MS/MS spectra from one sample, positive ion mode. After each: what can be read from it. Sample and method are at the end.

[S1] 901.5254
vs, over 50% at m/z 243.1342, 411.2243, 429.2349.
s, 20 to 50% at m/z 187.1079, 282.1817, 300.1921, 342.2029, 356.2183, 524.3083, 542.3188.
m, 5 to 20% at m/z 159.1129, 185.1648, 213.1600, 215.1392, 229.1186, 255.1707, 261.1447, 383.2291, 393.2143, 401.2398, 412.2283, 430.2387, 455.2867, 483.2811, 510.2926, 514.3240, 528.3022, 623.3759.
Unassigned. RT 4.2 min.

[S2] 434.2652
vs, over 50% at m/z 120.0809 [C8H10N+], 162.0915 [C10H12NO+], 275.1757 [C16H23N2O2+].
m, 5 to 20% at m/z 107.0492 [C7H7O+], 128.1071 [C7H14NO+], 163.0948, 229.1702 [C15H21N2+], 245.1862 [C12H25N2O3+], 257.1652 [C16H21N2O+], 276.1794, 303.1705 [C17H23N2O3+].
w, up to 5% at m/z 121.0843, 144.0808, 247.1810, 258.1688, 285.1600, 287.1968.
Likely formula C23H35N3O5 ([M+H]+, ion C23H36N3O5+). Estimated probability 0.99. RT 4.9 min.

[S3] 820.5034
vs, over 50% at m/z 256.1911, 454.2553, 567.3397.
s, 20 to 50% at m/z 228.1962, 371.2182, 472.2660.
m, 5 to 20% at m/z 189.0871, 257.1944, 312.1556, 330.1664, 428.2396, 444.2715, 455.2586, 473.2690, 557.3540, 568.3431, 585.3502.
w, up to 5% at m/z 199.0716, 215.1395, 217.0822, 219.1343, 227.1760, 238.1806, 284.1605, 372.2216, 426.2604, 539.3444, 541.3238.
Unassigned. RT 5.8 min.

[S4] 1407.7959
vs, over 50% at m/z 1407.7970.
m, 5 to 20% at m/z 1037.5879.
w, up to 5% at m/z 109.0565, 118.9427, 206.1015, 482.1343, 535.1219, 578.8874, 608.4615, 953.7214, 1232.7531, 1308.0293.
Not annotated. RT 6.5 min.

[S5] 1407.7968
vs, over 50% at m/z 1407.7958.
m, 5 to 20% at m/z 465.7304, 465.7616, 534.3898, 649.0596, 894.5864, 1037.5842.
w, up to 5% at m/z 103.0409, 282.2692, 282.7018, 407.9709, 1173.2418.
No confident match or formula. RT 6.7 min.

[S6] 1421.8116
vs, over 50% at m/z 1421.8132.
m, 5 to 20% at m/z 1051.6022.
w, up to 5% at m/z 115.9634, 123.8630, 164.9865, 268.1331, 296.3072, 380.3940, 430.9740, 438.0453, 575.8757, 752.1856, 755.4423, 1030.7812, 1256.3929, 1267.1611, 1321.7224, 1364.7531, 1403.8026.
Not annotated. RT 7.0 min.

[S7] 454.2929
vs, over 50% at m/z 313.2740 [C19H37O3+].
m, 5 to 20% at m/z 314.2771, 436.2487.
w, up to 5% at m/z 123.0806, 123.1168, 257.2478.
Lipid: LPE 16:0 (C21H44NO7P, [M+H]+). RT 7.2 min.

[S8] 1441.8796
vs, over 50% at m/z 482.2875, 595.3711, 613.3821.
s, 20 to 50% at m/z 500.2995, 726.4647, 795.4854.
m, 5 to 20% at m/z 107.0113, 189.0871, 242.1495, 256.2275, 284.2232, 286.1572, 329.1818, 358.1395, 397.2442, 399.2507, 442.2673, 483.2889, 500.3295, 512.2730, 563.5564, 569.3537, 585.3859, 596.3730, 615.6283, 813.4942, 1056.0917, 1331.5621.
Unknown. RT 7.3 min.

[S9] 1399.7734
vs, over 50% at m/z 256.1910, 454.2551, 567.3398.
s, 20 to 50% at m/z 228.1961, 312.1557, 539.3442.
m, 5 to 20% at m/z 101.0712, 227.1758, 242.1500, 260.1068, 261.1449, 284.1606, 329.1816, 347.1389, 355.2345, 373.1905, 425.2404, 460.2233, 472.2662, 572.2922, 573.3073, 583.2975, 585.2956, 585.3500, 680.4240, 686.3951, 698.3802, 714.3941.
Unknown. RT 7.4 min.

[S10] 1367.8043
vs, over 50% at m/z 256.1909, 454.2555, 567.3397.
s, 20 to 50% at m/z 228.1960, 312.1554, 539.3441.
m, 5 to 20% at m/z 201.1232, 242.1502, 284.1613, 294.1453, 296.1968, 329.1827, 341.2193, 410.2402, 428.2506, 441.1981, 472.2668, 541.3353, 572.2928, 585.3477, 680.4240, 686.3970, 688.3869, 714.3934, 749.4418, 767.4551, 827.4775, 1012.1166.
Unknown. RT 7.4 min.

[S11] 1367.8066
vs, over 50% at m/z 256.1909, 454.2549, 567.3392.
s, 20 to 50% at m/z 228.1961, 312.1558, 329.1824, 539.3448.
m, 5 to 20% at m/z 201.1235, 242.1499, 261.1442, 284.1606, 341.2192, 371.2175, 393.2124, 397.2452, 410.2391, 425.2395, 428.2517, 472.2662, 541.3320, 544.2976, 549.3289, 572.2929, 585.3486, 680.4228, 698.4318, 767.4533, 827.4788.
Unassigned. RT 7.4 min.

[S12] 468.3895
vs, over 50% at m/z 133.0861, 283.1754 [C12H27O7+].
s, 20 to 50% at m/z 177.1123.
m, 5 to 20% at m/z 195.1228 [C8H19O5+], 239.1492 [C10H23O6+].
w, up to 5% at m/z 134.0892, 151.0967, 221.1387, 284.1789.
Likely formula C24H50O7 ([M+NH4]+, ion C24H54NO7+). Likely class: Organooxygen compounds. Estimated probability 0.96. RT 7.8 min.
Chance of each structure for C24H50O7 [M+NH4]+: 0.30 Hexaethylene glycol monododecyl ether, CCCCCCCCCCCCOCCOCCOCCOCCOCCOCCO; 0.07 CCCCCCCCCCC(C)OCCOCCOCCOCCOCCOCCO (in silico); 0.07 CC(C)CC(C)CC(CC(C)C)OCCOCCOCCOCCOCCOCCO; 0.56 not listed

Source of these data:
Species: Pseudomonas sp. GM24
Instrument: Q Exactive
Preparation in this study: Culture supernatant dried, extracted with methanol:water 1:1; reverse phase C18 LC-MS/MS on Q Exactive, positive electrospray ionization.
Material: culture supernatant
Extract: methanol-water (1:1)
Method: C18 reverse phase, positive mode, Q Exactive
Medium: R2A
Strain: Pseudomonas sp. GM24
Project: Populus trees 153 microbial isolates
MassIVE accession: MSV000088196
